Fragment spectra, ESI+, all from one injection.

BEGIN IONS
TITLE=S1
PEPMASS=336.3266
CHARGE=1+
81.0701 100 C6H9+
83.0857 61 C6H11+
93.0698 21 C7H9+
95.0856 100 C7H11+
97.1013 59 C7H13+
107.0856 22 C8H11+
109.1013 60 C8H13+
121.1012 43 C9H13+
123.1169 33 C9H15+
135.1168 31 C10H15+
147.1171 22 C11H15+
301.2889 43 C22H37+ (loss of H2O + NH3)
319.2999 79 C22H39O+ (loss of NH3)
336.3258 33 C22H42NO+ (precursor)
END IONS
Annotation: C22H42NO+; most likely C22H41NO as [M+H]+. No structure assigned. RT 11.8 min.

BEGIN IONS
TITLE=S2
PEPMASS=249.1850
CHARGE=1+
95.0855 11 C7H11+
107.0855 13 C8H11+
133.1011 19 C10H13+
147.1168 22 C11H15+
161.1326 15 C12H17+ (loss of C4H8O2)
163.1481 25 C12H19+ (loss of C4H6O2)
175.0577 14
177.1637 14 C13H21+ (loss of C3H4O2)
189.1637 31 C14H21+ (loss of C2H4O2)
203.1795 25 C15H23+ (loss of CH2O2)
213.1637 12 C16H21+ (loss of 2 H2O)
221.1900 19 C15H25O+ (loss of CO)
231.1743 10 C16H23O+ (loss of H2O)
249.1849 100 C16H25O2+ (precursor)
END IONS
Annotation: Composition C16H25O2+; not identified further. RT 9.0 min.

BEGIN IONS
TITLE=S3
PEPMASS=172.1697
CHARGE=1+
85.1013 1 C6H13+ (loss of C4H9NO)
88.0757 25 C4H10NO+ (loss of C6H12)
100.0756 1 C5H10NO+ (loss of C5H12)
102.0913 14 C5H12NO+ (loss of C5H10)
116.1070 3 C6H14NO+ (loss of C4H8)
172.1695 100 C10H22NO+ (precursor)
END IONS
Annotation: C10H22NO+; most likely C10H21NO as [M+H]+. No structure assigned. RT 9.0 min.
Structure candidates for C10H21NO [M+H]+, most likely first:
Decanamide, CCCCCCCCCC(N)=O, p=0.20
none of these, p=0.80

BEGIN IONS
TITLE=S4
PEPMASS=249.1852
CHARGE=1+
95.0854 11 C7H11+
107.0854 14 C8H11+
133.1010 17 C10H13+
147.1166 17 C11H15+
161.1323 10 C12H17+ (loss of C4H8O2)
163.1479 21 C12H19+ (loss of C4H6O2)
173.1323 15 C13H17+ (loss of C3H8O2)
177.1635 11 C13H21+ (loss of C3H4O2)
189.1635 13 C14H21+ (loss of C2H4O2)
203.1793 18 C15H23+ (loss of CH2O2)
207.1741 11 C14H23O+ (loss of C2H2O)
213.1635 47 C16H21+ (loss of 2 H2O)
231.1742 27 C16H23O+ (loss of H2O)
249.1846 100 C16H25O2+ (precursor)
END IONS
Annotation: C16H25O2+; most likely C16H24O2 as [M+H]+. No structure assigned. RT 9.9 min.

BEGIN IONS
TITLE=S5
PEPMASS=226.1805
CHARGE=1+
81.0701 34 C6H9+
83.0857 31 C6H11+
93.0699 15 C7H9+
95.0855 29 C7H11+
97.1012 21 C7H13+
107.0855 25 C8H11+
121.1012 22 C9H13+
163.1481 42 C12H19+ (loss of CH5NO2)
173.1325 12 C13H17+ (loss of 2 H2O + NH3)
180.1746 89 C12H22N+ (loss of CH2O2)
181.1586 13 C12H21O+ (loss of CH3NO)
198.1852 11
208.1694 11 C13H22NO+ (loss of H2O)
226.1801 100 C13H24NO2+ (precursor)
END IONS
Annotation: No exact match. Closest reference: Brassylic acid, O=C(O)CCCCCCCCCCCC(=O)O ([M+H-H2O]+ 227.1642), shifted by -0.9840 (+HN -O). Ion formula C13H24NO2+. Probably O replaced by NH (such as acid to amide); the site is not known. The scaffold is a hypothesis. RT 9.1 min.

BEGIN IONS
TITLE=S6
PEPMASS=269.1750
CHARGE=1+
95.0856 100 C7H11+
107.0856 49 C8H11+
109.1013 96 C8H13+
121.1012 41 C9H13+
123.1169 66 C9H15+
125.0961 41 C8H13O+
151.1482 31 C11H19+
153.0911 80 C9H13O2+
163.1482 52 C12H19+
165.1639 61 C12H21+
209.1536 50 C13H21O2+ (loss of C2H4O2)
233.1538 32 C15H21O2+ (loss of 2 H2O)
251.1643 45 C15H23O3+ (loss of H2O)
269.1752 77 C15H25O4+ (precursor)
END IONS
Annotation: Composition C15H25O4+; not identified further. RT 9.4 min.

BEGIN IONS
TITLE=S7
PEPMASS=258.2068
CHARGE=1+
81.0700 11 C6H9+
83.0856 8 C6H11+
93.0699 4 C7H9+
95.0855 9 C7H11+
97.1011 7 C7H13+
107.0855 9 C8H11+
121.1011 7 C9H13+
163.1480 25 C12H19+ (loss of C2H9NO3)
173.1324 10 C13H17+ (loss of CH11NO3)
180.1745 27 C12H22N+ (loss of C2H6O3)
181.1585 12 C12H21O+ (loss of C2H7NO2)
198.1850 5 C12H24NO+ (loss of C2H4O2)
208.1694 10 C13H22NO+ (loss of CH6O2)
226.1801 100 C13H24NO2+ (loss of CH4O)
END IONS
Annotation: C14H28NO3+; most likely C14H27NO3 as [M+H]+. No structure assigned. Likely class: Fatty Acyls. RT 9.1 min.
Structure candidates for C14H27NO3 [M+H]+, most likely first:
COC(=O)CCCCCCCCCCCC(N)=O (in silico), p=0.09
14-amino-14-oxotetradecanoic acid, NC(=O)CCCCCCCCCCCCC(=O)O (in silico), p=0.03
none of these, p=0.88

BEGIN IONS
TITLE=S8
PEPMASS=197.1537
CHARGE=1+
81.0701 18 C6H9+
83.0857 9 C6H11+
95.0856 26 C7H11+
97.1012 7 C7H13+
109.0649 9 C7H9O+ (loss of C5H12O)
109.1012 17 C8H13+ (loss of C4H8O2)
123.0804 17 C8H11O+ (loss of C4H10O)
123.1168 7 C9H15+ (loss of C3H6O2)
127.0754 24 C7H11O2+ (loss of C5H10)
137.1325 15 C10H17+ (loss of C2H4O2)
141.0909 9 C8H13O2+ (loss of C4H8)
151.1482 16 C11H19+ (loss of CH2O2)
161.1325 7 C12H17+ (loss of 2 H2O)
197.1536 100 C12H21O2+ (precursor)
END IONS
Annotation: Composition C12H21O2+; not identified further. RT 9.7 min.

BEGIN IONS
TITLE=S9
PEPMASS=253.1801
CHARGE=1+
97.0284 8 C5H5O2+
123.0440 8 C7H7O2+
141.0545 49 C7H9O3+
179.1066 19 C11H15O2+ (loss of C4H10O)
197.1171 100 C11H17O3+ (loss of C4H8)
253.1803 15 C15H25O3+ (precursor)
END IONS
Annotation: C15H25O3+; most likely C15H24O3 as [M+H]+. No structure assigned. RT 10.0 min.
Structure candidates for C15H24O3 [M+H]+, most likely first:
5,7-ditert-butyl-8-oxabicyclo[3.2.1]octane-3,6-dione, CC(C)(C)C1C(=O)C2(C(C)(C)C)CC(=O)CC1O2, p=0.09
CC(C)(C)CC(=O)C=CC=CC(=O)OC(C)(C)C (in silico), p=0.04
none of these, p=0.87

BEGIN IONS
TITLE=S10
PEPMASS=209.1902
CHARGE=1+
83.0857 15 C6H11+
85.0649 22 C5H9O+
93.0700 16 C7H9+
95.0856 37 C7H11+
97.0649 11 C6H9O+
99.0441 12
107.0856 24 C8H11+
109.1012 26 C8H13+
121.1012 17 C9H13+ (loss of C5H12O)
125.0961 31 C8H13O+ (loss of C6H12)
135.1168 35 C10H15+ (loss of C4H10O)
153.1274 49 C10H17O+ (loss of C4H8)
191.1793 10 C14H23+ (loss of H2O)
209.1899 100 C14H25O+ (precursor)
END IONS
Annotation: Composition C14H25O+; not identified further. RT 9.7 min.

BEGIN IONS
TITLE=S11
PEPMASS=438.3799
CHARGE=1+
85.1014 43 C6H13+
89.0599 100
103.0391 9 C4H7O3+
103.0755 7 C5H11O2+
111.1169 6 C8H15+
133.0860 76
151.0968 6 C6H15O4+
168.1385 21 C10H18NO+
177.1123 15
210.1855 5 C13H24NO+
239.1492 48 C10H23O6+
292.2273 11
310.2380 8
421.3531 38 C23H49O6+ (loss of NH3)
END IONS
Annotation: Composition C23H52NO6+; not identified further. Likely class: Organooxygen compounds. RT 10.8 min.

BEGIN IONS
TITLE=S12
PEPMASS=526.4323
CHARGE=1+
83.0857 4 C6H11+
85.1014 30 C6H13+
87.0443 4 C4H7O2+
89.0599 100
111.1169 5 C8H15+
117.0912 5 C6H13O2+
133.0861 77
177.1124 24
221.1382 5
315.2896 4
327.2017 18 C14H31O8+
509.4055 19 C27H57O8+ (loss of NH3)
END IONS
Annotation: C27H60NO8+; most likely C27H56O8 as [M+NH4]+. No structure assigned. Likely class: Organooxygen compounds. RT 10.9 min.
Structure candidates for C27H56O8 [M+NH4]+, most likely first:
CCCCCCCCCCCCCOCCOCCOCCOCCOCCOCCOCCO, p=0.19
CCCCCCCCCCCC(C)OCCOCCOCCOCCOCCOCCOCCO (in silico), p=0.10
none of these, p=0.71

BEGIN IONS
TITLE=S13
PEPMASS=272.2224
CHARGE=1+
85.0649 18 C5H9O+
95.0856 17 C7H11+
109.1013 11 C8H13+
112.1121 9 C7H14N+
121.1012 14 C9H13+
135.1168 12 C10H15+
156.1020 26 C8H14NO2+
172.1333 15 C9H18NO2+
177.1638 17 C13H21+ (loss of C2H9NO3)
194.1904 22 C13H24N+ (loss of C2H6O3)
195.1744 9 C13H23O+ (loss of C2H7NO2)
209.1901 30 C14H25O+ (loss of CH5NO2)
240.1960 100 C14H26NO2+ (loss of CH4O)
255.1955 12 C15H27O3+ (loss of NH3)
END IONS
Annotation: Composition C15H30NO3+; not identified further. RT 9.7 min.

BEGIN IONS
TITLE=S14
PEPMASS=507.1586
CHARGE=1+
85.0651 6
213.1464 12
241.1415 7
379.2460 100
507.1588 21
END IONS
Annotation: No annotation. RT 11.0 min.

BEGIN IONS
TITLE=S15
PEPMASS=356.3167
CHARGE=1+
81.0700 21 C6H9+
83.0856 23 C6H11+
95.0855 49 C7H11+
97.1012 25 C7H13+
109.1012 51 C8H13+
111.1168 17 C8H15+
127.1117 54 C8H15O+
175.1481 57 C13H19+
177.1637 23 C13H21+
193.1586 38 C13H21O+
195.1743 19 C13H23O+
211.1692 18 C13H23O2+
212.2008 100 C13H26NO+
228.1958 80 C13H26NO2+
END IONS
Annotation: Composition C21H42NO3+; not identified further. RT 11.0 min.

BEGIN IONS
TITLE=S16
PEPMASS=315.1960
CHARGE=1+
187.1118 100 C13H15O+
199.1117 8 C14H15O+
213.1275 6 C15H17O+
227.1432 7 C16H19O+ (loss of C4H8O2)
269.1902 9 C19H25O+ (loss of CH2O2)
315.1966 58 C20H27O3+ (precursor)
END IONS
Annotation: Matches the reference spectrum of 1,4a-dimethyl-9-oxo-7-propan-2-yl-3,4,10,10a-tetrahydro-2H-phenanthrene-1-carboxylic acid. Formula C20H26O3, ion [M+H]+, structure C1(=O)CC2C(C)(C(=O)O)CCCC2(C)c2ccc(C(C)C)cc21. Class: Lipids and lipid-like molecules > Prenol lipids. RT 10.2 min.

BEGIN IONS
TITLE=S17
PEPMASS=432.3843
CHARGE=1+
81.0701 27 C6H9+
83.0856 18 C6H11+
93.0700 100 C7H9+
95.0855 28 C7H11+
107.0856 17 C8H11+
109.1010 28 C8H13+
110.0963 18 C7H12N+
111.1170 27 C8H15+
133.1010 83 C10H13+
151.1116 56 C10H15O+
168.1384 52 C10H18NO+
199.1484 19 C15H19+
225.1852 22 C14H25O2+
282.2785 16 C18H36NO+
END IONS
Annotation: C28H50NO2+; most likely C28H49NO2 as [M+H]+. No structure assigned. RT 11.8 min.

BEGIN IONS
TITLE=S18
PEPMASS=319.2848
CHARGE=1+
85.1014 18 C6H13+
89.0599 100
107.0704 5 C4H11O3+
133.0861 19
151.0967 29 C6H15O4+
END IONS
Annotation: Level 2: Triethylene Glycol Monododecyl Ether | C18H38O4 | [M+H]+ | CCCCCCCCCCCCOCCOCCOCCO The spectrum does not place double bonds or branches. RT 10.9 min.

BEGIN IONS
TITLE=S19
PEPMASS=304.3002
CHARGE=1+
91.0543 31 C7H7+
212.2373 19 C14H30N+ (loss of C7H8)
304.2999 100 C21H38N+ (precursor)
END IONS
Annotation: Benzododecinium, CCCCCCCCCCCC[N+](C)(C)Cc1ccccc1 or a close isomer (C21H38N, [M]+). Likely class: Benzene and substituted derivatives. RT 10.2 min.
Structure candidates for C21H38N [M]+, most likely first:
Benzododecinium, CCCCCCCCCCCC[N+](C)(C)Cc1ccccc1, p=0.97
none of these, p=0.03

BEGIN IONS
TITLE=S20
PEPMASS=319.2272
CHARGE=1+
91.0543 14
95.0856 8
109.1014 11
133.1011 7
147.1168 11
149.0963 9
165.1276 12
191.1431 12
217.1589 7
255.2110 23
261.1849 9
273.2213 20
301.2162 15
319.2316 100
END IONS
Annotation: Not annotated. RT 10.4 min.

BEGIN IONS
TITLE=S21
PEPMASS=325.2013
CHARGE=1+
111.0440 5 C6H7O2+
153.0546 8 C8H9O3+
181.0495 5 C9H9O4+
191.1067 5 C12H15O2+
209.1172 100 C12H17O3+
237.1122 87 C13H17O4+ (loss of C5H12O)
269.1384 18 C14H21O5+ (loss of C4H8)
293.1750 7 C17H25O4+ (loss of CH4O)
325.2053 5
END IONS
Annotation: Ion formula probably C18H29O5+. RT 10.1 min.

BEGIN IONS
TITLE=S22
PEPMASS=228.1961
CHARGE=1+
81.0700 42 C6H9+
83.0856 37 C6H11+
93.0699 12 C7H9+
95.0855 100 C7H11+
97.1012 27 C7H13+
109.1012 65 C8H13+
111.0804 10 C7H11O+
119.0855 18 C9H11+
133.1011 23 C10H13+ (loss of C3H13NO2)
147.1167 12 C11H15+ (loss of C2H11NO2)
151.1481 11 C11H19+ (loss of C2H7NO2)
175.1481 65 C13H19+ (loss of 2 H2O + NH3)
193.1586 26 C13H21O+ (loss of H2O + NH3)
228.1957 10 C13H26NO2+ (precursor)
END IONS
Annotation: Composition C13H26NO2+; not identified further. Likely class: Fatty Acyls. RT 9.4 min.

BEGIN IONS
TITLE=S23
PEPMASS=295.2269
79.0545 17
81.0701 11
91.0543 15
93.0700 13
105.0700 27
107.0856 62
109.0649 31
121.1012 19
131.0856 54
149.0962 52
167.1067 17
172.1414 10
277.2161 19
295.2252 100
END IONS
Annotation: Unassigned. RT 9.1 min.

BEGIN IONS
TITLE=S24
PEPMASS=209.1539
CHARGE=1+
81.0701 33 C6H9+
85.0650 22 C5H9O+
95.0856 76 C7H11+
97.0649 23 C6H9O+
105.0700 35 C8H9+
107.0857 100 C8H11+
121.1013 21 C9H13+ (loss of C4H8O2)
131.0856 29 C10H11+ (loss of C3H10O2)
133.1012 69 C10H13+ (loss of C3H8O2)
151.1119 35 C10H15O+ (loss of C3H6O)
163.1483 21 C12H19+ (loss of CH2O2)
173.1327 46 C13H17+ (loss of 2 H2O)
191.1430 30 C13H19O+ (loss of H2O)
209.1536 53 C13H21O2+ (precursor)
END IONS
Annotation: Composition C13H21O2+; not identified further. RT 8.9 min.

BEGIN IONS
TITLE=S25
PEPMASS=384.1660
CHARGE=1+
107.0492 45 C7H7O+
121.0648 5 C8H9O+
149.0599 37 C9H9O2+
154.1228 7 C9H16NO+
159.0654 34 C7H11O4+
168.1385 8 C10H18NO+
191.0704 42 C11H11O3+
209.0811 7 C11H13O4+
307.1179 100 C16H19O6+ (loss of C2H7NO2)
END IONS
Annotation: C18H26NO8+; most likely C18H22O8 as [M+NH4]+. No structure assigned. RT 8.9 min.

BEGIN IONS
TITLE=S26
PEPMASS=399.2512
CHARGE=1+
83.0857 27 C6H11+
98.9842 18 H4O4P+
101.0962 38 C6H13O+ (*CCOCCCC)
124.9999 6 C2H6O4P+
143.0105 18 C2H8O5P+
199.0730 100 C6H16O5P+
299.1620 37 C12H28O6P+ (*OP(=O)(OCCOCCCC)OCCOCCCC)
399.2484 5 C18H40O7P+ (precursor)
END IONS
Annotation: [M+H]+, C18H39O7P, C(COCCCC)OP(=O)(OCCOCCCC)OCCOCCCC, Tri(butoxyethyl)phosphate [level 2]. Class: Organic acids and derivatives > Organic phosphoric acids and derivatives. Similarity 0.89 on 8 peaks. RT 10.4 min.

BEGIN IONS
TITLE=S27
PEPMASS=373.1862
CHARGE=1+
83.0493 14 C5H7O+
101.0598 25 C5H9O2+
111.0441 72 C6H7O2+
129.0546 28 C6H9O3+
147.0652 7 C6H11O4+
169.0860 18 C9H13O3+
187.0965 100 C9H15O4+
227.1278 11 C12H19O4+
245.1384 6 C12H21O5+
373.1862 36 C18H29O8+ (precursor)
END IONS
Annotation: Composition C18H29O8+; not identified further. RT 9.1 min.

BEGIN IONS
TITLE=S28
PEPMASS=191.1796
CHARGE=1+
79.0545 5 C6H7+
83.0857 17 C6H11+
91.0543 12 C7H7+
93.0700 21 C7H9+ (loss of C7H14)
105.0699 10 C8H9+ (loss of C6H14)
107.0856 44 C8H11+ (loss of C6H12)
109.1012 4 C8H13+ (loss of C6H10)
119.0856 26 C9H11+ (loss of C5H12)
120.0934 5
121.1012 32 C9H13+ (loss of C5H10)
133.1012 7 C10H13+ (loss of C4H10)
135.1168 100 C10H15+ (loss of C4H8)
149.1325 11 C11H17+ (loss of C3H6)
191.1794 20 C14H23+ (precursor)
END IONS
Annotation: Composition C14H23+; not identified further. May be an in-source fragment. RT 9.6 min.

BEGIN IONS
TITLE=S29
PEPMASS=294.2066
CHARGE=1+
161.0961 38 C11H13O+
165.0546 20 C9H9O3+
175.1117 10 C12H15O+
179.1066 10 C11H15O2+
203.1065 42
221.1173 100 C13H17O3+ (loss of C4H11N)
END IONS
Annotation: Composition C17H28NO3+; not identified further. Likely class: Benzene and substituted derivatives. RT 10.4 min.

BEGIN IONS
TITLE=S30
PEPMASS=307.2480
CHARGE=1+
95.0856 8 C7H11+
97.1013 9 C7H13+
101.0962 8 C6H13O+
107.0855 7 C8H11+
109.1011 7 C8H13+
115.1118 100 C7H15O+
117.0910 61 C6H13O2+
137.0962 6 C9H13O+
173.1537 80 C10H21O2+
175.1328 7 C9H19O3+
179.1070 7
225.0432 6
289.1791 12
289.2154 6
END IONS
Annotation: C16H35O5+; most likely C16H34O5 as [M+H]+. No structure assigned. Likely class: Organooxygen compounds. RT 9.0 min.

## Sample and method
Source given for the study: environmental samples
MS platform: Q Exactive
Preparation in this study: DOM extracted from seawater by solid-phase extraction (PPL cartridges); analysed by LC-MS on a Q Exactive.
Method: Q Exactive LC-MS
Setting: coral reef
Extract: solid-phase extraction (PPL)
Material: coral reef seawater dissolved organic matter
Project: DOM - Curacao Coral Reef
MassIVE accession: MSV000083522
